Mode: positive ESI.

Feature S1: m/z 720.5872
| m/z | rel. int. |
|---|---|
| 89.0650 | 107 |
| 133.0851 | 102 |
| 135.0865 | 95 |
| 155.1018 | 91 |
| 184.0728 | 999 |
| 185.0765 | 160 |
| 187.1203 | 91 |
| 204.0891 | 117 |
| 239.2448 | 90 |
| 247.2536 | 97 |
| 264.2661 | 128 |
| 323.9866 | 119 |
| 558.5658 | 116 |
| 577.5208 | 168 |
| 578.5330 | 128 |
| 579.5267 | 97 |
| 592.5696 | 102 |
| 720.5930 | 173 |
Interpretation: Lipid: PC O-32:0 (C40H82NO7P, [M+H]+). Observed at 8.4 min.

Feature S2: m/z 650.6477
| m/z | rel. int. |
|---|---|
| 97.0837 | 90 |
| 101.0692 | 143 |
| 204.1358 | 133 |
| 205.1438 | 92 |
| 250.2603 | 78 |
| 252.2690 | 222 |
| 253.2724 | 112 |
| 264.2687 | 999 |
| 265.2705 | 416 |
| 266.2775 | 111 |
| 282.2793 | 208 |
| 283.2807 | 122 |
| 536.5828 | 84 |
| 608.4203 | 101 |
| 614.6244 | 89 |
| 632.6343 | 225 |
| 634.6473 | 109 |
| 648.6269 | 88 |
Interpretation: ceramide; Cer 18:1;O2/24:0; C42H83NO3; [M+H]+. Observed at 12.2 min.

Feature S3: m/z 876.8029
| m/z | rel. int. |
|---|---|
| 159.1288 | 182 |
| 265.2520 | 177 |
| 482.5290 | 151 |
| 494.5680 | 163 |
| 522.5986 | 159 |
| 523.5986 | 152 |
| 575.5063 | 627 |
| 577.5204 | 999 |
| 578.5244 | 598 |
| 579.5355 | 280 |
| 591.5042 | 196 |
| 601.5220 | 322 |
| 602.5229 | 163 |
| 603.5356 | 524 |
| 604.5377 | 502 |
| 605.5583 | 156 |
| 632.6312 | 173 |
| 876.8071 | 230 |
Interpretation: Lipid: TG 52:2 (C55H102O6, [M+NH4]+). Observed at 12.1 min.

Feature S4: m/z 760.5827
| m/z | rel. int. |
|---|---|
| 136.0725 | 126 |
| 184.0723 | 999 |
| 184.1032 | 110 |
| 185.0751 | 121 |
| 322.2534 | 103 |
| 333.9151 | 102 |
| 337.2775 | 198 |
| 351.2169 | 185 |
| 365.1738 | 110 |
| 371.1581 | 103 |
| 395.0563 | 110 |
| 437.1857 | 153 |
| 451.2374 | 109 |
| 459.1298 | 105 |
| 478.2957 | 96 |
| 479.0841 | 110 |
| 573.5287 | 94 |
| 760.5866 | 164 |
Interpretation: Level 3: PC 34:1 | C42H82NO8P | [M+H]+. Observed at 6.4 min.

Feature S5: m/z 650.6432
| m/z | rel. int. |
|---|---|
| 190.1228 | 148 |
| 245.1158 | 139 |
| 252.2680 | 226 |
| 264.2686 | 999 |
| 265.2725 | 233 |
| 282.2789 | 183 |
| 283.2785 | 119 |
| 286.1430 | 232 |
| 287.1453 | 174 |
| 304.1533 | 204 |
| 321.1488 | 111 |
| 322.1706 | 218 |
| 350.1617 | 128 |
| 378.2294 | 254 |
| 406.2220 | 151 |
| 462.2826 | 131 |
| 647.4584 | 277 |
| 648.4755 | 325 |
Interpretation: Fragments are those of a ceramide. Mass fits Cer 18:1;O2/24:0, C42H83NO3, as [M+H]+. Observed at 11.2 min.

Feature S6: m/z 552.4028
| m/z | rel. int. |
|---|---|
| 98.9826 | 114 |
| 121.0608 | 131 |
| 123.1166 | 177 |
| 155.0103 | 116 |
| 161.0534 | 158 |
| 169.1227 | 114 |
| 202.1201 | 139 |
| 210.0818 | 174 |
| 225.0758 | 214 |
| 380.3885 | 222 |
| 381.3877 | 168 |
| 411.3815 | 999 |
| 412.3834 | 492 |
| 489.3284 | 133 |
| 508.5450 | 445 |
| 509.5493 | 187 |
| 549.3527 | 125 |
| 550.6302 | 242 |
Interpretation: [M+H]+ of LPE 23:0, C28H58NO7P (rule-based lipid annotation). Observed at 9.3 min.

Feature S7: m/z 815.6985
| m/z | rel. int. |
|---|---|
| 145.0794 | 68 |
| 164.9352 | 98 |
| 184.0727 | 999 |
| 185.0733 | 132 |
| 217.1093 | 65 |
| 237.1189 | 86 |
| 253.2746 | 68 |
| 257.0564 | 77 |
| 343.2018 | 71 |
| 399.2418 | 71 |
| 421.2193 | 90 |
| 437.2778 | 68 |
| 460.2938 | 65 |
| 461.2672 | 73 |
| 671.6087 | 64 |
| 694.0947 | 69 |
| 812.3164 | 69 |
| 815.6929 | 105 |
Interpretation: SM 42:1;O2, C47H95N2O6P, [M+H]+; sphingomyelin by its class-specific fragments. Only the total of carbons and double bonds is known. Observed at 7.1 min.

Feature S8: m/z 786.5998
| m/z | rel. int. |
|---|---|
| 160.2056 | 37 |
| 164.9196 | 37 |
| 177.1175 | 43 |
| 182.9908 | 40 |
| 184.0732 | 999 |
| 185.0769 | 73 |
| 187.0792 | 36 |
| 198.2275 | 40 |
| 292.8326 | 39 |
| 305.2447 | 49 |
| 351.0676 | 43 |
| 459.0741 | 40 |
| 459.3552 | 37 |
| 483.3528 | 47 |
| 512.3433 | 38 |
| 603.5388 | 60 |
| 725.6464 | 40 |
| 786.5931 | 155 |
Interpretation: Level 3: PC 36:2 | C44H84NO8P | [M+H]+. Observed at 7.5 min.

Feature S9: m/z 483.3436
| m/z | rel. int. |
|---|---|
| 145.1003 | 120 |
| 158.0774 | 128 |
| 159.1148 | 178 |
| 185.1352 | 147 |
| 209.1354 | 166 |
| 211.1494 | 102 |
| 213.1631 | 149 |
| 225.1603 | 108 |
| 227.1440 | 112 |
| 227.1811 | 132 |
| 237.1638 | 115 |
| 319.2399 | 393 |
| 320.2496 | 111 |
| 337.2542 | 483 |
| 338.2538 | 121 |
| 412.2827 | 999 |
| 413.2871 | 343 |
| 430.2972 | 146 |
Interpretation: glycocholic acid, CC(CCC(=O)NCC(=O)O)C1CCC2C3C(O)CC4CC(O)CCC4(C)C3CC(O)C12C or a close isomer (C26H43NO6, [M+NH4]+). Observed at 5.0 min.
Candidates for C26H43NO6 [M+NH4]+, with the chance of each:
  glycocholic acid, CC(CCC(=O)NCC(=O)O)C1CCC2C3C(O)CC4CC(O)CCC4(C)C3CC(O)C12C (23%)
  glycohyocholic acid, CC(CCC(=O)NCC(=O)O)C1CCC2C3C(O)C(O)C4CC(O)CCC4(C)C3CCC12C (12%)
  CC(CCC(=O)NCC(=O)O)C1CCC2C3CC(O)C4CC(O)CCC4(C)C3CC(O)C12C (10%)
  something else (55%)

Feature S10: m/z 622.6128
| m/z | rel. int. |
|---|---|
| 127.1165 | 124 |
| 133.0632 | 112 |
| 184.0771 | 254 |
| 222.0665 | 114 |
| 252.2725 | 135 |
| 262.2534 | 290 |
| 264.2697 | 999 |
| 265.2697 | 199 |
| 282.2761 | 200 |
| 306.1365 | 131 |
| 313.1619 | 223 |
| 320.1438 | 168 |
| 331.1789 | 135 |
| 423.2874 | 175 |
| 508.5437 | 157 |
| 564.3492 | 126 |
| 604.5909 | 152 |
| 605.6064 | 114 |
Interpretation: Cer 18:1;O2/22:0, C40H79NO3, [M+H]+; ceramide by its class-specific fragments. Observed at 9.2 min.

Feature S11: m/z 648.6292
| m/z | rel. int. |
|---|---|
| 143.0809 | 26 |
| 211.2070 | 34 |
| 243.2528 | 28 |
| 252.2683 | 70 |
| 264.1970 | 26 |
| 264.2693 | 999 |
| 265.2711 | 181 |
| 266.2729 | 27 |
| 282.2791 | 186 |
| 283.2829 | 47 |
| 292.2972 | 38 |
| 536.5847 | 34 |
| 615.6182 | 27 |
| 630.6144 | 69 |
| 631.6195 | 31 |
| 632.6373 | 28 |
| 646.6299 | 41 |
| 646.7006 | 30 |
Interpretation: Lipid: Cer 18:1;O2/24:1 (C42H81NO3, [M+H]+). Observed at 12.7 min.

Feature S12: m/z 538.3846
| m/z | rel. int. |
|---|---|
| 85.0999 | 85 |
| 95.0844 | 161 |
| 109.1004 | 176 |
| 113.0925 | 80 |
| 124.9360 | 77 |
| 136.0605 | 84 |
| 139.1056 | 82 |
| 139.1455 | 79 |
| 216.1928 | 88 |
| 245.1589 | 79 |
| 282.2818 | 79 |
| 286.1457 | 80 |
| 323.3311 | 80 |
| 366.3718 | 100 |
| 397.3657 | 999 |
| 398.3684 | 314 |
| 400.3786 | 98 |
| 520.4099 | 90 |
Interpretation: LPE 22:0, C27H56NO7P, [M+H]+; lysophosphatidylethanolamine by its class-specific fragments. The spectrum gives chain length, not branching or attachment site. Observed at 8.8 min.

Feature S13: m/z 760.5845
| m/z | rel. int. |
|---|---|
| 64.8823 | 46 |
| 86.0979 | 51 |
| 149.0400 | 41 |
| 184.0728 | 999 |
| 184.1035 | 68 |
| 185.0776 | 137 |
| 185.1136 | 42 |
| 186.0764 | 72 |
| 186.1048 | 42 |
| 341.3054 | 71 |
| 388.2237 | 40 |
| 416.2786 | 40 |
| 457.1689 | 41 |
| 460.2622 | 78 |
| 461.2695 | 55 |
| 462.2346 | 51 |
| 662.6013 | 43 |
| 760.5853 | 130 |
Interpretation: Lipid: PC 34:1 (C42H82NO8P, [M+H]+). Observed at 7.3 min.

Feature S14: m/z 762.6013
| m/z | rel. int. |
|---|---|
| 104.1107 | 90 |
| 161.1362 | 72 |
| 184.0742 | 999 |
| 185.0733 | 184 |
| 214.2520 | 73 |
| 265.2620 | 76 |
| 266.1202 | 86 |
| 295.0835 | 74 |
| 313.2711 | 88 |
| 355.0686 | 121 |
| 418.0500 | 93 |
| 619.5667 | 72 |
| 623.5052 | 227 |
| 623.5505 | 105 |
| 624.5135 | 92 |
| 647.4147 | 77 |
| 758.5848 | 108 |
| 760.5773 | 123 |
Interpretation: Level 3: PC 34:0 | C42H84NO8P | [M+H]+. Observed at 12.2 min.

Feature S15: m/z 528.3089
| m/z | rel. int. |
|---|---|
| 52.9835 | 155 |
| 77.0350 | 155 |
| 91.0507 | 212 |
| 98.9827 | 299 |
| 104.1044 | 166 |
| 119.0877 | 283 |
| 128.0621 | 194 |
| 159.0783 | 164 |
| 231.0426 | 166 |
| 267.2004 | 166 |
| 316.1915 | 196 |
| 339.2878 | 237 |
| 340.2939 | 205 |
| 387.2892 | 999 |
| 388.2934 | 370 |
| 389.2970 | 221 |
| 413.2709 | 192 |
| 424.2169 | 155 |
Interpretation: [M+H]+ of LPE 22:5, C27H46NO7P (rule-based lipid annotation). Observed at 6.8 min.

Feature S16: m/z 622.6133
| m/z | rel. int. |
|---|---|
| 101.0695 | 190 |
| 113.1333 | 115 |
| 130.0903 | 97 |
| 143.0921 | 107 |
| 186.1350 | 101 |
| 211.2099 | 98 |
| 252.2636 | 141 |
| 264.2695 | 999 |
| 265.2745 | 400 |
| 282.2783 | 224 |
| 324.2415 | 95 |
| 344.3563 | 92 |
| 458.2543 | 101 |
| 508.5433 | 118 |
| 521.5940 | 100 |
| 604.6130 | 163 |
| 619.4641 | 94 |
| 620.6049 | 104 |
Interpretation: Head-group and chain ions give ceramide: Cer 18:1;O2/22:0, C40H79NO3, [M+H]+. Observed at 12.8 min.

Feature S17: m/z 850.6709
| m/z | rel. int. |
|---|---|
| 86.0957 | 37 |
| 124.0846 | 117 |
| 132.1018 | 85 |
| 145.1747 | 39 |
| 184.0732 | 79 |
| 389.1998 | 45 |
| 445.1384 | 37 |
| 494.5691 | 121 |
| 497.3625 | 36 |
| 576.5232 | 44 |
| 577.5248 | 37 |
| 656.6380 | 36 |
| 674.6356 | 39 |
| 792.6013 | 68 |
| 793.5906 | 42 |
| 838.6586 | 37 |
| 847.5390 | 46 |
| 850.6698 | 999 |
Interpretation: Level 3: PC O-42:5 | C50H92NO7P | [M+H]+. Observed at 11.6 min.

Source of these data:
Species named by the depositors: Pseudomonas aeruginosa group
Mass spectrometer: maXis
Study design: Sputum samples from people with cystic fibrosis, healthy controls and a control group were grown in artificial media mimicking the CF lung at different pH values. The design tests how medium pH affects the metabolome of the resulting cultures. Raw sputum samples are also included.
Run details: setting: pH 5; material: sputum culture in artificial CF medium
Dataset: WinCF pH Experiments
Tags: cystic fibrosis
Repository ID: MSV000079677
